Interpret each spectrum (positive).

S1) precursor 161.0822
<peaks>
(161.082;100) <C8H9N4+ precursor>
(120.056;80) <C6H6N3+ loss of C2H3N>
(93.045;54) <C5H5N2+ loss of C3H4N2>
(121.064;23) <C6H7N3+•>
(96.045;22)
(119.061;20) <C7H7N2+ loss of CH2N2>
(95.061;17) <C5H7N2+ loss of C3H2N2>
(134.071;17) <C7H8N3+ loss of HCN>
(79.030;12) <C4H3N2+ loss of C4H6N2>
(111.056;10)
(92.050;8) <C6H6N+ loss of C2H3N3>
(107.061;6) <C6H7N2+ loss of C2H2N2>
(108.056;6) <C5H6N3+ loss of C3H3N>
(105.034;4)
(105.045;4) <C6H5N2+ loss of C2H4N2>
(136.051;4)
(94.041;3) <C4H4N3+ loss of C4H5N>
(80.050;3)
(110.060;3)
(94.048;3)
(144.056;2)
(81.045;2)
</peaks>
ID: The ion is C8H9N4+. Estimated probability 0.97. Retention 8 s.

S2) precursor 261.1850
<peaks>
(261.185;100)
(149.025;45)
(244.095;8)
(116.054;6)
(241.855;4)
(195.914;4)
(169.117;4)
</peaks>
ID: Not annotated. Retention 18 s.

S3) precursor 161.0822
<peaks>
(161.082;100) <C8H9N4+ precursor>
(120.056;78) <C6H6N3+ loss of C2H3N>
(93.045;50) <C5H5N2+ loss of C3H4N2>
(121.064;23) <C6H7N3+•>
(119.061;19) <C7H7N2+ loss of CH2N2>
(96.045;19)
(134.073;17)
(95.061;16) <C5H7N2+ loss of C3H2N2>
(79.030;11) <C4H3N2+ loss of C4H6N2>
(111.056;9)
(92.050;8) <C6H6N+ loss of C2H3N3>
(105.034;7)
(108.056;6) <C5H6N3+ loss of C3H3N>
(107.062;5)
(136.051;4)
(110.062;3)
(94.049;3)
(105.046;3)
(80.051;2)
(94.054;2)
(144.057;2)
(81.046;2)
</peaks>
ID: The ion is C8H9N4+. Estimated probability 0.97. Retention 29 s.

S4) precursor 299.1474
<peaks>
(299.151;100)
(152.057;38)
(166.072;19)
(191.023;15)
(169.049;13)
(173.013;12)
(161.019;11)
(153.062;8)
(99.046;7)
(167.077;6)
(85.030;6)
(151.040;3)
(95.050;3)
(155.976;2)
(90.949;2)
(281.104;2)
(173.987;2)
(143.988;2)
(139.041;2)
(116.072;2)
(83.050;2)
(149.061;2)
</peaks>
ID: No confident match or formula. Retention 32 s.

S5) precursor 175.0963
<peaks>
(115.076;100) <C6H11O2+ loss of C2H4O2>
(139.075;96) <C8H11O2+ loss of 2 H2O>
(97.065;89) <C6H9O+ loss of C2H6O3>
(111.081;68) <C7H11O+ loss of CH2O2 + H2O>
(128.107;60)
(159.077;50)
(157.086;43) <C8H13O3+ loss of H2O>
(128.951;33)
(129.055;31) <C6H9O3+ loss of C2H6O>
(146.961;30)
(151.938;29)
(101.060;27) <C5H9O2+ loss of C3H6O2>
(99.045;24) <C5H7O2+ loss of C3H8O2>
(113.071;24)
(84.960;22)
(129.093;22)
(116.072;22)
(93.070;18) <C7H9+ loss of CH6O4>
(132.959;17)
(87.045;17) <C4H7O2+ loss of C4H8O2>
(165.007;15)
(83.086;15) <C6H11+ loss of C2H4O4>
</peaks>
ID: C8H15O4+; most likely C8H14O4 as [M+H]+. No structure assigned. Estimated probability 0.93. Retention 32 s.

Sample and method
Study organism: Homo sapiens
Mass spectrometer: Q Exactive
Preparation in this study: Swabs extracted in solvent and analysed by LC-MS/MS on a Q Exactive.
Material: car surface swab
Area: gas
Data set: MS Group 3 through 3
